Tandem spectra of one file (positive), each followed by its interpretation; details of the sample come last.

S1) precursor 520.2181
strong (>30%): 175.039 [C10H7O3+] 207.066 [C11H11O4+] 520.218 [C26H34NO10+ (precursor)]
medium (5-30%): 121.065 [C8H9O+] 147.044 [C9H7O2+] 152.108 [C9H14NO+] 208.071 351.107 [C17H19O8+] 369.121
weak (<5%): 119.051 153.109 176.043 195.136
Annotation: C26H34NO10+; most likely C26H33NO10 as [M+H]+. No structure assigned. Eluted at 139 s.
Candidates for C26H33NO10 [M+H]+, with the chance of each: CNCCc1ccc(OC2OC(COC(=O)C=Cc3cc(OC)c(O)c(OC)c3)C(O)C(O)C2O)cc1 (in silico) (0.21); none of these (0.79)

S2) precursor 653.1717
strong (>30%): 347.076 [C17H15O8+]
medium (5-30%): 127.039 [C6H7O3+] 145.050 [C6H9O4+] 175.037 207.066 [C11H11O4+] 245.082 [C14H13O4+] 332.052 348.082 653.180 [C29H33O17+ (precursor)]
weak (<5%): 163.058 201.062 208.067 289.093 333.059 337.111 349.084 369.117
Annotation: C29H33O17+; most likely C29H32O17 as [M+H]+. No structure assigned. Eluted at 183 s.
Candidates for C29H32O17 [M+H]+, with the chance of each: COc1cc(-c2oc3c(OC)c(O)cc(O)c3c(=O)c2OC2OC(COC(=O)CC(C)(O)CC(=O)O)C(O)C(O)C2O)ccc1O (0.29); COc1cc(-c2oc3cc(O)c(OC)c(O)c3c(=O)c2OC2OC(COC(=O)CC(C)(O)CC(=O)O)C(O)C(O)C2O)ccc1O (in silico) (0.07); none of these (0.64)

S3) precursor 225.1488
strong (>30%): 179.144 [C12H19O+ loss of CH2O2] 207.138 [C13H19O2+ loss of H2O] 225.148 [C13H21O3+ (precursor)]
medium (5-30%): 95.087 123.082 135.116 [C10H15+ loss of C3H6O3] 137.135 147.118 [C11H15+ loss of C2H6O3] 151.073 161.133 [C12H17+ loss of CH2O2 + H2O] 189.128 [C13H17O+ loss of 2 H2O] 208.141
weak (<5%): 81.069 83.088 109.108 111.081 [C7H11O+] 119.085 121.101 122.102 123.117 133.104 135.080 [C9H11O+ loss of C4H10O2] 141.092 151.142 165.093 165.133 180.145 207.096
Annotation: C13H21O3+; most likely C13H20O3 as [M+H]+. No structure assigned. Eluted at 139 s.

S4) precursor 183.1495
strong (>30%): 156.139 [C9H18NO+ loss of HCN] 183.149 [C10H19N2O+ (precursor)]
medium (5-30%): 157.142
Annotation: C10H19N2O+; most likely C10H18N2O as [M+H]+. No structure assigned. Eluted at 174 s.

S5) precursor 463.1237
strong (>30%): 343.083 [C18H15O7+] 463.124 [C22H23O11+ (precursor)]
medium (5-30%): 161.060 [C10H9O2+] 169.097 313.071 [C17H13O6+] 314.077 328.058 [C17H12O7+•] 344.085 367.081 [C20H15O7+ loss of C2H8O4] 397.086 409.094 [C22H17O8+ loss of 3 H2O] 427.103 [C22H19O9+ loss of 2 H2O] 428.105 445.114 [C22H21O10+ loss of H2O]
weak (<5%): 151.037 159.119 177.054 [C10H9O3+] 207.065 [C11H11O4+] 298.048 299.058 300.064 324.062 325.070 [C18H13O6+] 327.085 338.082 339.087 [C19H15O6+] 341.066 342.171 345.087 353.102 [C20H17O6+] 354.107 355.085 373.092 [C19H17O8+ loss of C3H6O3] 374.094 398.093 446.120
Annotation: Composition C22H23O11+; not identified further. Likely class: Flavonoids. Eluted at 152 s.

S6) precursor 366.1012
strong (>30%): 203.071 [C12H11O3+] 366.099 [C17H20NO6S+ (precursor)]
medium (5-30%): 175.038 [C10H7O3+] 187.039 [C11H7O3+] 204.077 207.065 [C11H11O4+] 245.080 246.084
weak (<5%): 109.067 123.118 131.048 147.051 150.005 167.068 183.068 192.036 203.025 204.019 206.040 215.074 244.770 247.117 248.056 257.090 301.103 313.075 346.104 363.674
Annotation: Composition C17H20NO6S+; not identified further. Likely class: Coumarins and derivatives. Eluted at 149 s.

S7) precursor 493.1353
strong (>30%): 105.033 [C7H5O+] 224.107 242.119 245.081 [C14H13O4+]
medium (5-30%): 175.039 [C10H7O3+] 177.054 [C10H9O3+] 225.110 227.073 243.121 246.085 332.113
weak (<5%): 127.040 145.050 147.044 176.041 199.082 213.048 231.052 245.039 273.081 317.085 368.167 493.131 [C23H25O12+ (precursor)]
Annotation: Composition C23H25O12+; not identified further. Eluted at 186 s.

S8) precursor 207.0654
strong (>30%): 175.039 [C10H7O3+ loss of CH4O] 207.065 [C11H11O4+ (precursor)]
medium (5-30%): 119.050 [C8H7O+ loss of C3H4O3] 147.044 [C9H7O2+ loss of C2H4O2]
weak (<5%): 91.054 [C7H7+] 120.053 132.020 145.031 148.047 149.024 [C8H5O3+ loss of C3H6O] 157.037 164.048 176.042 179.070
Annotation: Composition C11H11O4+; not identified further. Likely class: Cinnamic acids and derivatives. Eluted at 168 s.

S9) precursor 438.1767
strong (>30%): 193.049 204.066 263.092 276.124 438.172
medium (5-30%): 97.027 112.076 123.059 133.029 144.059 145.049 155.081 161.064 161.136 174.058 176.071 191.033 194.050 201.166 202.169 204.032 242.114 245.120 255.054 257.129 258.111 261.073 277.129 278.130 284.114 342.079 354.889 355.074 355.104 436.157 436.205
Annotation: Not annotated. Eluted at 127 s.

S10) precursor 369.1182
strong (>30%): 175.039 [C10H7O3+] 207.065 [C11H11O4+] 369.117 [C17H21O9+ (precursor)]
medium (5-30%): 147.044 [C9H7O2+] 208.069 351.107 [C17H19O8+ loss of H2O]
weak (<5%): 109.030 119.048 121.063 127.038 160.049 161.044 176.041 177.056 179.066 192.042 245.075 250.079 259.093 266.105 273.141 292.073 298.088 301.069 313.072 339.074 347.130 352.109 367.095
Annotation: Composition C17H21O9+; not identified further. Likely class: Cinnamic acids and derivatives. Eluted at 172 s.

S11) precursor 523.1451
strong (>30%): 175.040 [C10H7O3+] 207.066 [C11H11O4+]
medium (5-30%): 147.044 [C9H7O2+] 208.070 369.121 [C17H21O9+]
weak (<5%): 119.048 351.106 370.116
Annotation: C24H27O13+; most likely C24H26O13 as [M+H]+. No structure assigned. Likely class: Organooxygen compounds. Eluted at 182 s.

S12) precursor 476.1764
strong (>30%): 134.061 [C8H8NO+] 152.071 [C8H10NO2+]
medium (5-30%): 153.074
weak (<5%): 85.029 135.063 145.050 [C6H9O4+]
Annotation: Composition C20H30NO12+; not identified further. Eluted at 120 s.

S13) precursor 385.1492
strong (>30%): 121.029 [C7H5O2+] 223.097 [C12H15O4+] 385.150 [C18H25O9+ (precursor)]
medium (5-30%): 224.100 367.139 [C18H23O8+ loss of H2O]
weak (<5%): 85.030 99.045 122.033 127.039 139.040 161.098 179.067 205.089 241.106 368.141
Annotation: Composition C18H25O9+; not identified further. Eluted at 153 s.

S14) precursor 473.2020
strong (>30%): 127.039 [C6H7O3+] 231.050 [C9H11O7+] 455.190 [C22H31O10+ loss of H2O]
medium (5-30%): 81.034 [C5H5O+] 85.028 [C4H5O2+] 87.007 [C3H3O3+] 109.029 [C6H5O2+] 109.066 [C7H9O+] 128.044 131.049 [C9H7O+] 147.043 161.132 179.147 207.139 [C13H19O2+] 209.157 213.043 225.148 [C13H21O3+] 227.161 234.123 259.093 455.149 456.192 471.224
weak (<5%): 83.087 [C6H11+] 97.028 [C5H5O2+] 99.047 121.103 125.059 189.130 205.087 [C12H13O3+] 207.073 232.076 292.175 310.130 432.126 471.186
Annotation: Composition C22H33O11+; not identified further. Eluted at 162 s.

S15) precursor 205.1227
strong (>30%): 159.117 [C12H15+ loss of CH2O2] 205.122 [C13H17O2+ (precursor)]
medium (5-30%): 91.053 105.071 [C8H9+] 117.071 [C9H9+ loss of C4H8O2] 119.088 121.096 123.043 127.108 131.088 132.088 133.059 133.103 144.093 [C11H12+•] 145.033 145.064 [C10H9O+ loss of C3H8O] 146.092 146.103 147.044 [C9H7O2+ loss of C4H10] 149.061 [C9H9O2+ loss of C4H8] 153.073 157.040 159.084 160.119 161.060 [C10H9O2+ loss of C3H8] 162.099 162.138 163.050 163.075 169.077 172.089 [C12H12O+•] 175.041 179.070 186.058 187.112 [C13H15O+ loss of H2O] 189.059
Annotation: Composition C13H17O2+; not identified further. Eluted at 114 s.
Candidates for C13H16O2 [M+H]+, with the chance of each: 2,7,8a-trimethyl-5,8-dihydro-4aH-naphthalene-1,4-dione, CC1=CCC2C(=O)C=C(C)C(=O)C2(C)C1 (0.09); 2,6,8a-trimethyl-5,8-dihydro-4aH-naphthalene-1,4-dione, CC1=CCC2(C)C(=O)C(C)=CC(=O)C2C1 (0.09); 2-(hydroxymethyl)-2,5,6-trimethyl-3H-inden-1-one, Cc1cc2c(cc1C)C(=O)C(C)(CO)C2 (0.03); none of these (0.79)

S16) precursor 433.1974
strong (>30%): 134.061 [C8H8NO+] 433.196 [C22H29N2O7+ (precursor)]
medium (5-30%): 121.066 [C8H9O+] 135.065 152.071 [C8H10NO2+] 296.113 [C14H18NO6+]
weak (<5%): 87.010 116.050 122.063 138.096 139.096 175.041 217.109 219.162 228.100 242.119 278.104 297.121 415.192
Annotation: C22H29N2O7+; most likely C22H28N2O7 as [M+H]+. No structure assigned. Likely class: Benzene and substituted derivatives. Eluted at 155 s.
Candidates for C22H28N2O7 [M+H]+, with the chance of each: CNc1ccccc1C(=O)OCC1OC(Oc2ccc(CCN)cc2)C(O)C(O)C1O (in silico) (0.19); none of these (0.81)

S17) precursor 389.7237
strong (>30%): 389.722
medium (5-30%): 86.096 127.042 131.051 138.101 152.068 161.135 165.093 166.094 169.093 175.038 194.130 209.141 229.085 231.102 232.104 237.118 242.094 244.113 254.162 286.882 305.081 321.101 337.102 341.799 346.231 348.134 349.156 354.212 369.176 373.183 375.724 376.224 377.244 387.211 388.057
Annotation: Unassigned. Eluted at 182 s.

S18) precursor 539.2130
strong (>30%): 175.040 [C10H7O3+] 231.102 [C14H15O3+] 393.156 [C20H25O8+]
medium (5-30%): 176.043 232.105 394.158
weak (<5%): 85.028 129.056 [C6H9O3+] 147.045 147.065 323.128 341.135 377.161
Annotation: C26H35O12+; most likely C26H34O12 as [M+H]+. No structure assigned. Likely class: Coumarins and derivatives. Eluted at 173 s.
Candidates for C26H34O12 [M+H]+, with the chance of each: CC(C)=CCc1c(OC2OC(COC3OC(C)C(O)C(O)C3O)C(O)C(O)C2O)ccc2ccc(=O)oc12 (in silico) (0.18); none of these (0.82)

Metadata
Species: Citrus sinensis
Acquired on: maXis 4G
Preparation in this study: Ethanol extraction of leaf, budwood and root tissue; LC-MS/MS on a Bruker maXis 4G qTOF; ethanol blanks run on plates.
This injection: disease rating: 3; strain: Valencia scion; genotype: rootstock Swingle; setting: orchard grove; material: Leaf; extract: ethanol
Title: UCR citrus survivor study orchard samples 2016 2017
Tags: citrus, HLB, greening, leaf, orange, orchard
